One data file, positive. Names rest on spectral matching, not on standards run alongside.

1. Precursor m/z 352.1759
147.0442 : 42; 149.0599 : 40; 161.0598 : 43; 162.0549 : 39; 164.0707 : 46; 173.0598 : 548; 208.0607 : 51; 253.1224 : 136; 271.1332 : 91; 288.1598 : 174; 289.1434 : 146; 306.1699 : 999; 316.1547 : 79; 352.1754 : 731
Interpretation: Likely formula C18H25NO6 ([M+H]+, ion C18H26NO6+). RT 572 s.
Assigned peaks: 352.1754 = precursor | 316.1547 = C18H22NO4+ | 306.1699 = C17H24NO4+ | 289.1434 = C17H21O4+ | 288.1598 = C17H22NO3+ | 271.1332 = C17H19O3+ | 253.1224 = C17H17O2+ | 208.0607 = C10H10NO4+ | 173.0598 = C11H9O2+ | 164.0707 = C9H10NO2+ | 161.0598 = C10H9O2+ | 147.0442 = C9H7O2+
Chance of each structure for C18H25NO6 [M+H]+: O=C(O)CCCCCCCC1NC(C(=O)O)Cc2cc(O)c(O)cc21 (in silico), p=0.15 | not listed, p=0.85

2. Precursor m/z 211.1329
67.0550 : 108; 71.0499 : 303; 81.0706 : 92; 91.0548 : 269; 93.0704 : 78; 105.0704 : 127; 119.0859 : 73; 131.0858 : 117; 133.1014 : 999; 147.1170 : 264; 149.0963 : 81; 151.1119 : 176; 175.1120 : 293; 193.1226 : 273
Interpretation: Level 3: C12H18O3 | [M+H]+ | Jasmonic acid or isomer | C(C=CCC)C1C(=O)CCC1CC(=O)O. RT 586 s.
Assigned peaks: 193.1226 = C12H17O2+ | 175.1120 = C12H15O+ | 151.1119 = C10H15O+ | 149.0963 = C10H13O+ | 147.1170 = C11H15+ | 133.1014 = C10H13+ | 131.0858 = C10H11+ | 119.0859 = C9H11+ | 105.0704 = C8H9+ | 93.0704 = C7H9+ | 91.0548 = C7H7+ | 81.0706 = C6H9+ | 71.0499 = C4H7O+ | 67.0550 = C5H7+

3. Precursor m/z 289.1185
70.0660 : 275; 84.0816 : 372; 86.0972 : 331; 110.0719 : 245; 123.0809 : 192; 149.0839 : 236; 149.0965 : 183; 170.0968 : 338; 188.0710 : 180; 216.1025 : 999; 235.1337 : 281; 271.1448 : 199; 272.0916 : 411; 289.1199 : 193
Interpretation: Likely formula C15H16N2O4 ([M+H]+, ion C15H17N2O4+). RT 579 s.
Assigned peaks: 289.1199 = precursor | 216.1025 = C13H14NO2+ | 188.0710 = C11H10NO2+ | 170.0968 = C12H12N+ | 149.0965 = C10H13O+ | 149.0839 = C9H11NO+• | 123.0809 = C8H11O+ | 86.0972 = C5H12N+ | 84.0816 = C5H10N+ | 70.0660 = C4H8N+
Chance of each structure for C15H16N2O4 [M+H]+: O=C(O)CCC1NC(C(=O)O)Cc2c1[nH]c1ccccc21, p=0.38 | not listed, p=0.62

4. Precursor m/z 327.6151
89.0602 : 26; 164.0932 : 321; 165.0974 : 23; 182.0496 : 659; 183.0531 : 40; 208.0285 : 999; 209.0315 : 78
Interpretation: Unassigned. RT 580 s.

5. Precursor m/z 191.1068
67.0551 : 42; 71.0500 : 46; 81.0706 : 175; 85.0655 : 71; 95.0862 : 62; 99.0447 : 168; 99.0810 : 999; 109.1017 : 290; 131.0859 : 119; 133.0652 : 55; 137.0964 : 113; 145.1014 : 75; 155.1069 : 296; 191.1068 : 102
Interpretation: The ion is C12H15O2+. Possibly formed in the source. RT 574 s.
Assigned peaks: 191.1068 = precursor | 145.1014 = C11H13+ | 137.0964 = C9H13O+ | 133.0652 = C9H9O+ | 131.0859 = C10H11+ | 109.1017 = C8H13+ | 99.0810 = C6H11O+ | 99.0447 = C5H7O2+ | 95.0862 = C7H11+ | 85.0655 = C5H9O+ | 81.0706 = C6H9+ | 71.0500 = C4H7O+ | 67.0551 = C5H7+

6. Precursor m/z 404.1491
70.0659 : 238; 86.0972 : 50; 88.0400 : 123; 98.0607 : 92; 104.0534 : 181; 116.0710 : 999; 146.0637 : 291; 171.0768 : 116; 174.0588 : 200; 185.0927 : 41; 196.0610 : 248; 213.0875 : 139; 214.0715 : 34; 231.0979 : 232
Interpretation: Likely formula C16H25N3O7S ([M+H]+, ion C16H26N3O7S+). RT 576 s.
Assigned peaks: 231.0979 = C9H15N2O5+ | 213.0875 = C9H13N2O4+ | 196.0610 = C9H10NO4+ | 185.0927 = C8H13N2O3+ | 174.0588 = C7H12NO2S+ | 171.0768 = C7H11N2O3+ | 146.0637 = C6H12NOS+ | 116.0710 = C5H10NO2+ | 104.0534 = C4H10NS+ | 98.0607 = C5H8NO+ | 88.0400 = C3H6NO2+ | 86.0972 = C5H12N+ | 70.0659 = C4H8N+
Chance of each structure for C16H25N3O7S [M+H]+: CSCCC(NC(C)=O)C(=O)NC(CC(=O)O)C(=O)N1CCCC1C(=O)O (in silico), p=0.22 | not listed, p=0.78

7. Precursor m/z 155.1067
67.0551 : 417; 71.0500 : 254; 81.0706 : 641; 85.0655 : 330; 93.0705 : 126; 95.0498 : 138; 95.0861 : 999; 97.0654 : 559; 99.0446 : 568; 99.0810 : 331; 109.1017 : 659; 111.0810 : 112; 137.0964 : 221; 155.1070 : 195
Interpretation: The ion is C9H15O2+. RT 573 s.
Assigned peaks: 155.1070 = precursor | 137.0964 = C9H13O+ | 111.0810 = C7H11O+ | 109.1017 = C8H13+ | 99.0810 = C6H11O+ | 99.0446 = C5H7O2+ | 97.0654 = C6H9O+ | 95.0861 = C7H11+ | 95.0498 = C6H7O+ | 93.0705 = C7H9+ | 85.0655 = C5H9O+ | 81.0706 = C6H9+ | 71.0500 = C4H7O+ | 67.0551 = C5H7+

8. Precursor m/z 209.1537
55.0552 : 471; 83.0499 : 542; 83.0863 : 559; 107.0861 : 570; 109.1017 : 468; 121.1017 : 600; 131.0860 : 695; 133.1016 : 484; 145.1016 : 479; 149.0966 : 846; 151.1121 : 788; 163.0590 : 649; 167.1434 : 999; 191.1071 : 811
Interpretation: The ion is C13H21O2+. RT 571 s.
Assigned peaks: 167.1434 = C11H19O+ | 151.1121 = C10H15O+ | 149.0966 = C10H13O+ | 145.1016 = C11H13+ | 133.1016 = C10H13+ | 131.0860 = C10H11+ | 121.1017 = C9H13+ | 109.1017 = C8H13+ | 107.0861 = C8H11+ | 83.0863 = C6H11+ | 83.0499 = C5H7O+ | 55.0552 = C4H7+

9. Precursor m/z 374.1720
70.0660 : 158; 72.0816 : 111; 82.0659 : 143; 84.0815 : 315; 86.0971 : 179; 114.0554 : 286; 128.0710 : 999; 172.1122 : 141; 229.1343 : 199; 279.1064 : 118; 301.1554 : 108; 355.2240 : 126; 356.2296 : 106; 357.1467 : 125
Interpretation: Likely formula C19H23N3O5 ([M+H]+, ion C19H24N3O5+). RT 581 s.
Assigned peaks: 357.1467 = C19H21N2O5+ | 301.1554 = C17H21N2O3+ | 229.1343 = C14H17N2O+ | 172.1122 = C12H14N+ | 128.0710 = C6H10NO2+ | 114.0554 = C5H8NO2+ | 86.0971 = C5H12N+ | 84.0815 = C5H10N+ | 82.0659 = C5H8N+ | 72.0816 = C4H10N+ | 70.0660 = C4H8N+

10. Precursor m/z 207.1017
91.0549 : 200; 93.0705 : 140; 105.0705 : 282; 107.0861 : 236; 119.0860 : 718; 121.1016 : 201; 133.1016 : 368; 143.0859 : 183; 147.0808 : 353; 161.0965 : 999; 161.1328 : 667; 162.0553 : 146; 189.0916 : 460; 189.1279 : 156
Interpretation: The ion is C12H15O3+. RT 583 s.
Assigned peaks: 189.0916 = C12H13O2+ | 161.0965 = C11H13O+ | 147.0808 = C10H11O+ | 143.0859 = C11H11+ | 133.1016 = C10H13+ | 121.1016 = C9H13+ | 119.0860 = C9H11+ | 107.0861 = C8H11+ | 105.0705 = C8H9+ | 93.0705 = C7H9+ | 91.0549 = C7H7+

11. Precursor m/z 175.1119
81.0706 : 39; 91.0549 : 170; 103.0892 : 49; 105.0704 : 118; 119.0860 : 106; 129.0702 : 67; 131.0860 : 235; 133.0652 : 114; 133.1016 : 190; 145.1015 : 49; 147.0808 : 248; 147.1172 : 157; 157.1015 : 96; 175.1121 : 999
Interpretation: The ion is C12H15O+. RT 585 s.
Assigned peaks: 175.1121 = precursor | 157.1015 = C12H13+ | 147.1172 = C11H15+ | 147.0808 = C10H11O+ | 145.1015 = C11H13+ | 133.1016 = C10H13+ | 133.0652 = C9H9O+ | 131.0860 = C10H11+ | 129.0702 = C10H9+ | 119.0860 = C9H11+ | 105.0704 = C8H9+ | 91.0549 = C7H7+ | 81.0706 = C6H9+

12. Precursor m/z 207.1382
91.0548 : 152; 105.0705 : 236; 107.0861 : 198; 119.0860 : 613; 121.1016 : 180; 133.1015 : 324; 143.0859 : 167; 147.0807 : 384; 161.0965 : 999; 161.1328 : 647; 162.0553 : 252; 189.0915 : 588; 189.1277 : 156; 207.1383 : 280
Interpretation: The ion is C13H19O2+. RT 584 s.
Assigned peaks: 207.1383 = precursor | 189.1277 = C13H17O+ | 161.1328 = C12H17+ | 161.0965 = C11H13O+ | 147.0807 = C10H11O+ | 143.0859 = C11H11+ | 133.1015 = C10H13+ | 121.1016 = C9H13+ | 119.0860 = C9H11+ | 107.0861 = C8H11+ | 105.0705 = C8H9+ | 91.0548 = C7H7+

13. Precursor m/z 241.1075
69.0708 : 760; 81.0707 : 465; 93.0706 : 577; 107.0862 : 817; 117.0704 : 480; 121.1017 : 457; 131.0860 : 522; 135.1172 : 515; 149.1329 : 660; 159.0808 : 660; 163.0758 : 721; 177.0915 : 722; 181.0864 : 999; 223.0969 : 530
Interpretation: The ion is best explained as C12H17O5+. RT 577 s.
Assigned peaks: 223.0969 = C12H15O4+ | 181.0864 = C10H13O3+ | 177.0915 = C11H13O2+ | 163.0758 = C10H11O2+ | 159.0808 = C11H11O+ | 135.1172 = C10H15+ | 131.0860 = C10H11+ | 121.1017 = C9H13+ | 117.0704 = C9H9+ | 107.0862 = C8H11+ | 93.0706 = C7H9+ | 81.0707 = C6H9+ | 69.0708 = C5H9+

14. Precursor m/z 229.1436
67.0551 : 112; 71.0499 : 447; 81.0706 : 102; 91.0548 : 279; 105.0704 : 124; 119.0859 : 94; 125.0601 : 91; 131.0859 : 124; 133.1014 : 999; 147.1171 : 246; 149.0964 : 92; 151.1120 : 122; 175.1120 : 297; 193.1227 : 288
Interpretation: Likely formula C12H20O4 ([M+H]+, ion C12H21O4+). RT 585 s.
Assigned peaks: 193.1227 = C12H17O2+ | 175.1120 = C12H15O+ | 151.1120 = C10H15O+ | 149.0964 = C10H13O+ | 147.1171 = C11H15+ | 133.1014 = C10H13+ | 131.0859 = C10H11+ | 125.0601 = C7H9O2+ | 119.0859 = C9H11+ | 105.0704 = C8H9+ | 91.0548 = C7H7+ | 81.0706 = C6H9+ | 71.0499 = C4H7O+ | 67.0551 = C5H7+

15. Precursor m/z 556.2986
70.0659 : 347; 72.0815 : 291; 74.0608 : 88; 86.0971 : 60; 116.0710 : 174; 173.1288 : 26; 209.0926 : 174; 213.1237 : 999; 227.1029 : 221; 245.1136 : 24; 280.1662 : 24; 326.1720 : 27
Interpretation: The ion is C25H42N5O9+. RT 573 s.
Assigned peaks: 227.1029 = C10H15N2O4+ | 213.1237 = C10H17N2O3+ | 209.0926 = C10H13N2O3+ | 116.0710 = C5H10NO2+ | 86.0971 = C5H12N+ | 74.0608 = C3H8NO+ | 72.0815 = C4H10N+ | 70.0659 = C4H8N+

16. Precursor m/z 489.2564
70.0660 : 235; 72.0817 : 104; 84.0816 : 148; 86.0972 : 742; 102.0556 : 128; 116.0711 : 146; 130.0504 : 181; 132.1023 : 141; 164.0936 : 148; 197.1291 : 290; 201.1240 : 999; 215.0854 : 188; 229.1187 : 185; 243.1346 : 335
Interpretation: Likely formula C21H36N4O9 ([M+H]+, ion C21H37N4O9+). Likely class: Polypeptides. RT 575 s.
Assigned peaks: 243.1346 = C11H19N2O4+ | 229.1187 = C10H17N2O4+ | 215.0854 = C17H11+ | 201.1240 = C9H17N2O3+ | 197.1291 = C10H17N2O2+ | 132.1023 = C6H14NO2+ | 130.0504 = C5H8NO3+ | 116.0711 = C5H10NO2+ | 102.0556 = C4H8NO2+ | 86.0972 = C5H12N+ | 84.0816 = C5H10N+ | 72.0817 = C4H10N+ | 70.0660 = C4H8N+

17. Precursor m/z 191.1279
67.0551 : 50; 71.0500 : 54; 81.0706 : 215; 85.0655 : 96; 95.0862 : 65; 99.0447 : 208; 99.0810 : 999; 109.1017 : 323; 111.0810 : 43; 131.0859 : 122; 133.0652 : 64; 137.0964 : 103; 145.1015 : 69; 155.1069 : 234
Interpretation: Likely formula C9H18O4 ([M+H]+, ion C9H19O4+). RT 573 s.
Assigned peaks: 155.1069 = C9H15O2+ | 137.0964 = C9H13O+ | 111.0810 = C7H11O+ | 109.1017 = C8H13+ | 99.0810 = C6H11O+ | 99.0447 = C5H7O2+ | 95.0862 = C7H11+ | 85.0655 = C5H9O+ | 81.0706 = C6H9+ | 71.0500 = C4H7O+ | 67.0551 = C5H7+

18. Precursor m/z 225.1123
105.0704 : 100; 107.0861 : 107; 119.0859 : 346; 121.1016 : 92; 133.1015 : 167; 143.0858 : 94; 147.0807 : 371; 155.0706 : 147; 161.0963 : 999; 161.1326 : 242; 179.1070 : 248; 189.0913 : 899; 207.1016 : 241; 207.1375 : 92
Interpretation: Likely formula C12H16O4 ([M+H]+, ion C12H17O4+). RT 583 s.
Assigned peaks: 207.1016 = C12H15O3+ | 189.0913 = C12H13O2+ | 179.1070 = C11H15O2+ | 161.0963 = C11H13O+ | 155.0706 = C8H11O3+ | 147.0807 = C10H11O+ | 143.0858 = C11H11+ | 133.1015 = C10H13+ | 121.1016 = C9H13+ | 119.0859 = C9H11+ | 107.0861 = C8H11+ | 105.0704 = C8H9+

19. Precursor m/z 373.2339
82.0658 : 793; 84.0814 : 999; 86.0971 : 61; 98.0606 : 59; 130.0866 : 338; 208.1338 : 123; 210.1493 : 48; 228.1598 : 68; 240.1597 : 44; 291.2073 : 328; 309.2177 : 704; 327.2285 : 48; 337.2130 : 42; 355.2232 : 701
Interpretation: Likely formula C18H32N2O6 ([M+H]+, ion C18H33N2O6+). RT 574 s.
Assigned peaks: 355.2232 = C18H31N2O5+ | 337.2130 = C18H29N2O4+ | 327.2285 = C17H31N2O4+ | 309.2177 = C17H29N2O3+ | 291.2073 = C17H27N2O2+ | 240.1597 = C13H22NO3+ | 228.1598 = C12H22NO3+ | 210.1493 = C12H20NO2+ | 208.1338 = C12H18NO2+ | 130.0866 = C6H12NO2+ | 98.0606 = C5H8NO+ | 86.0971 = C5H12N+ | 84.0814 = C5H10N+ | 82.0658 = C5H8N+

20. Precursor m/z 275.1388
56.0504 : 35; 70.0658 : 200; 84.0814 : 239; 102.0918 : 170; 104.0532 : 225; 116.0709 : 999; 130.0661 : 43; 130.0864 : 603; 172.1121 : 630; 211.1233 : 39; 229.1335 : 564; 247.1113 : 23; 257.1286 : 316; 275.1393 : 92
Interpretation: Likely formula C15H18N2O3 ([M+H]+, ion C15H19N2O3+). RT 588 s.
Assigned peaks: 275.1393 = precursor | 257.1286 = C15H17N2O2+ | 229.1335 = C14H17N2O+ | 172.1121 = C12H14N+ | 130.0864 = C6H12NO2+ | 130.0661 = C9H8N+ | 116.0709 = C5H10NO2+ | 102.0918 = C5H12NO+ | 84.0814 = C5H10N+ | 70.0658 = C4H8N+
Chance of each structure for C15H18N2O3 [M+H]+: CC(C)C(NCC(=O)c1c[nH]c2ccccc12)C(=O)O (in silico), p=0.12 | not listed, p=0.88

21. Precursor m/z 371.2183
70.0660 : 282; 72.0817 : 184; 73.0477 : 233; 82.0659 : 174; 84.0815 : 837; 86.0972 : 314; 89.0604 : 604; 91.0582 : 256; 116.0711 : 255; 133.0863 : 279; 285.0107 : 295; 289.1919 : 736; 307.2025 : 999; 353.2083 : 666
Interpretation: Best ion formula, uncertain: C18H31N2O6+. RT 576 s.
Assigned peaks: 353.2083 = C18H29N2O5+ | 307.2025 = C17H27N2O3+ | 289.1919 = C17H25N2O2+ | 133.0863 = C6H13O3+ | 116.0711 = C5H10NO2+ | 89.0604 = C4H9O2+ | 86.0972 = C5H12N+ | 84.0815 = C5H10N+ | 82.0659 = C5H8N+ | 72.0817 = C4H10N+ | 70.0660 = C4H8N+

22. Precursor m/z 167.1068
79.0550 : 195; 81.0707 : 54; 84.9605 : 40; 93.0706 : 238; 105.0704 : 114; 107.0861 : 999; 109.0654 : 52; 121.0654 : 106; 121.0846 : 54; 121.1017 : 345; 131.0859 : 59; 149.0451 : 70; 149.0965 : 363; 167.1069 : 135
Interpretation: The ion is C10H15O2+. RT 584 s.
Assigned peaks: 167.1069 = precursor | 149.0965 = C10H13O+ | 131.0859 = C10H11+ | 121.1017 = C9H13+ | 121.0654 = C8H9O+ | 109.0654 = C7H9O+ | 107.0861 = C8H11+ | 105.0704 = C8H9+ | 93.0706 = C7H9+ | 81.0707 = C6H9+ | 79.0550 = C6H7+

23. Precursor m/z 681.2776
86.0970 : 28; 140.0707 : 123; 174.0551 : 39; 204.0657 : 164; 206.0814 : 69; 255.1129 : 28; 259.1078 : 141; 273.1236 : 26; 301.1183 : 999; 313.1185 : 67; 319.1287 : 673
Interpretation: Not annotated. RT 584 s.

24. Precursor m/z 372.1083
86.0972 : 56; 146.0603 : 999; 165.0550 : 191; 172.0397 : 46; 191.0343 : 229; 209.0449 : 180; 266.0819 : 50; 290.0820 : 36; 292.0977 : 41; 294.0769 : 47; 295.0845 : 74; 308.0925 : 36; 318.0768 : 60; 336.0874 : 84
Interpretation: The ion is C19H18NO7+. RT 586 s.
Assigned peaks: 336.0874 = C19H14NO5+ | 318.0768 = C19H12NO4+ | 294.0769 = C17H12NO4+ | 292.0977 = C18H14NO3+ | 266.0819 = C16H12NO3+ | 209.0449 = C10H9O5+ | 191.0343 = C10H7O4+ | 172.0397 = C10H6NO2+ | 165.0550 = C9H9O3+ | 146.0603 = C9H8NO+

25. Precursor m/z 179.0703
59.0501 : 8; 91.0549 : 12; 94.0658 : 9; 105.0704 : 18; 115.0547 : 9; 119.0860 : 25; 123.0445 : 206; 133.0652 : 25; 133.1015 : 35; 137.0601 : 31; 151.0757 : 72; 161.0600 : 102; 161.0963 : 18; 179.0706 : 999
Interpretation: The ion is C10H11O3+. Possibly formed in the source. RT 588 s.
Assigned peaks: 179.0706 = precursor | 161.0600 = C10H9O2+ | 151.0757 = C9H11O2+ | 137.0601 = C8H9O2+ | 133.0652 = C9H9O+ | 123.0445 = C7H7O2+ | 115.0547 = C9H7+ | 105.0704 = C8H9+ | 91.0549 = C7H7+ | 59.0501 = C3H7O+

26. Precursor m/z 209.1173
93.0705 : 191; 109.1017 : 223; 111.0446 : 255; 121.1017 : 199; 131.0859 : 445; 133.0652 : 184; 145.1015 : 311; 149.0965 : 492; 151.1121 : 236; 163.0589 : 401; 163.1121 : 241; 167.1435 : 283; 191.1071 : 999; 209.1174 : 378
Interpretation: The ion is C12H17O3+. Possibly formed in the source. RT 572 s.
Assigned peaks: 209.1174 = precursor | 191.1071 = C12H15O2+ | 163.1121 = C11H15O+ | 151.1121 = C10H15O+ | 149.0965 = C10H13O+ | 145.1015 = C11H13+ | 133.0652 = C9H9O+ | 131.0859 = C10H11+ | 121.1017 = C9H13+ | 111.0446 = C6H7O2+ | 109.1017 = C8H13+ | 93.0705 = C7H9+

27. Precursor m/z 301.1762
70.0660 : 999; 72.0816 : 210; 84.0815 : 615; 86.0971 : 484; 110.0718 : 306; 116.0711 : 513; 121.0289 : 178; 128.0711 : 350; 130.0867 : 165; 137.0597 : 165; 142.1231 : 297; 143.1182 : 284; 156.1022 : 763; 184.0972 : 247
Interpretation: Likely formula C14H24N2O5 ([M+H]+, ion C14H25N2O5+). Likely class: Carboxylic acids and derivatives. RT 578 s.
Assigned peaks: 184.0972 = C9H14NO3+ | 156.1022 = C8H14NO2+ | 143.1182 = C7H15N2O+ | 142.1231 = C8H16NO+ | 137.0597 = C8H9O2+ | 130.0867 = C6H12NO2+ | 128.0711 = C6H10NO2+ | 121.0289 = C7H5O2+ | 116.0711 = C5H10NO2+ | 86.0971 = C5H12N+ | 84.0815 = C5H10N+ | 72.0816 = C4H10N+ | 70.0660 = C4H8N+

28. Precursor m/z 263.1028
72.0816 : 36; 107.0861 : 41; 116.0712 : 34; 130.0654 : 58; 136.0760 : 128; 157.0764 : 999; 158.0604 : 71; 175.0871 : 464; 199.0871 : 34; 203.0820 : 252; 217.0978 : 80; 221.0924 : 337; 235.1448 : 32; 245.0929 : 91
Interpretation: Likely formula C13H14N2O4 ([M+H]+, ion C13H15N2O4+). RT 580 s.
Assigned peaks: 245.0929 = C13H13N2O3+ | 221.0924 = C11H13N2O3+ | 217.0978 = C12H13N2O2+ | 203.0820 = C11H11N2O2+ | 175.0871 = C10H11N2O+ | 158.0604 = C10H8NO+ | 157.0764 = C10H9N2+ | 136.0760 = C8H10NO+ | 130.0654 = C9H8N+ | 107.0861 = C8H11+
Chance of each structure for C13H14N2O4 [M+H]+: CC(=O)N1C(C(=O)O)CC2(O)c3ccccc3NC12, p=0.40 | 2-acetamido-3-(2-oxo-1,3-dihydroindol-3-yl)propanoic acid, CC(=O)NC(CC1C(=O)Nc2ccccc21)C(=O)O, p=0.16 | not listed, p=0.44

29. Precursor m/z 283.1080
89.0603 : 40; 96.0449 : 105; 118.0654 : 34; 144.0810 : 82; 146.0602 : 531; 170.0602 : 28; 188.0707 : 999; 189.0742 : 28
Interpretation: The ion is C16H15N2O3+. RT 574 s.
Assigned peaks: 188.0707 = C11H10NO2+ | 146.0602 = C9H8NO+ | 144.0810 = C10H10N+ | 96.0449 = C5H6NO+
Chance of each structure for C16H15N2O3 [M]+: O=C(O)C(Cc1c[nH]c2ccccc12)[n+]1cccc(O)c1 (in silico), p=0.23 | not listed, p=0.77

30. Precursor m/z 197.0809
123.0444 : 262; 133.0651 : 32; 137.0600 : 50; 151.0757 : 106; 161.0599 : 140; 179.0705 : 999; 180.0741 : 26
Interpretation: Likely formula C10H12O4 ([M+H]+, ion C10H13O4+). RT 587 s.
Assigned peaks: 179.0705 = C10H11O3+ | 161.0599 = C10H9O2+ | 151.0757 = C9H11O2+ | 137.0600 = C8H9O2+ | 123.0444 = C7H7O2+

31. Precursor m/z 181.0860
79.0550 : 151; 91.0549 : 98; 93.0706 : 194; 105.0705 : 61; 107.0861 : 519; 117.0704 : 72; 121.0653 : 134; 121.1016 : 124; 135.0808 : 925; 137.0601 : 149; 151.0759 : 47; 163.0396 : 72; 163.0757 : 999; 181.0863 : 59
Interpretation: The ion is C10H13O3+. RT 587 s.
Assigned peaks: 181.0863 = precursor | 163.0757 = C10H11O2+ | 151.0759 = C9H11O2+ | 137.0601 = C8H9O2+ | 135.0808 = C9H11O+ | 121.0653 = C8H9O+ | 117.0704 = C9H9+ | 107.0861 = C8H11+ | 105.0705 = C8H9+ | 93.0706 = C7H9+ | 91.0549 = C7H7+ | 79.0550 = C6H7+

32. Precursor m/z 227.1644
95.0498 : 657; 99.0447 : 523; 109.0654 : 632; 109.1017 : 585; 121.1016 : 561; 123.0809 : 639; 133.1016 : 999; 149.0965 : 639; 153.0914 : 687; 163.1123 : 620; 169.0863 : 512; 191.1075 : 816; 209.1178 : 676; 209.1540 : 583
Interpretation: Likely formula C13H22O3 ([M+H]+, ion C13H23O3+). RT 587 s.
Assigned peaks: 209.1540 = C13H21O2+ | 169.0863 = C9H13O3+ | 163.1123 = C11H15O+ | 153.0914 = C9H13O2+ | 149.0965 = C10H13O+ | 133.1016 = C10H13+ | 123.0809 = C8H11O+ | 121.1016 = C9H13+ | 109.1017 = C8H13+ | 109.0654 = C7H9O+ | 99.0447 = C5H7O2+ | 95.0498 = C6H7O+

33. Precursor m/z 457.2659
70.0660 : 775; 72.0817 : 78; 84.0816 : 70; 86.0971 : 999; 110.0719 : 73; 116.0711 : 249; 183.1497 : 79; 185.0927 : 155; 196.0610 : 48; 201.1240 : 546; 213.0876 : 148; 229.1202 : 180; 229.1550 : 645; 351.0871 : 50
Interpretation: Likely formula C21H36N4O7 ([M+H]+, ion C21H37N4O7+). RT 571 s.
Assigned peaks: 229.1550 = C11H21N2O3+ | 229.1202 = C10H17N2O4+ | 213.0876 = C9H13N2O4+ | 201.1240 = C9H17N2O3+ | 196.0610 = C9H10NO4+ | 185.0927 = C8H13N2O3+ | 183.1497 = C10H19N2O+ | 116.0711 = C5H10NO2+ | 110.0719 = C5H8N3+ | 86.0971 = C5H12N+ | 84.0816 = C5H10N+ | 72.0817 = C4H10N+ | 70.0660 = C4H8N+

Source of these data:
Source: Mus musculus
MS platform: Q-Exactive
Study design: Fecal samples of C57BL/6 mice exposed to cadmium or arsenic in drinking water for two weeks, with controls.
Medium: drinking water
Material: feces
Time: 2 weeks exposure
Method: nanoLC Q-Exactive positive DDA
Strain: C57BL/6
Data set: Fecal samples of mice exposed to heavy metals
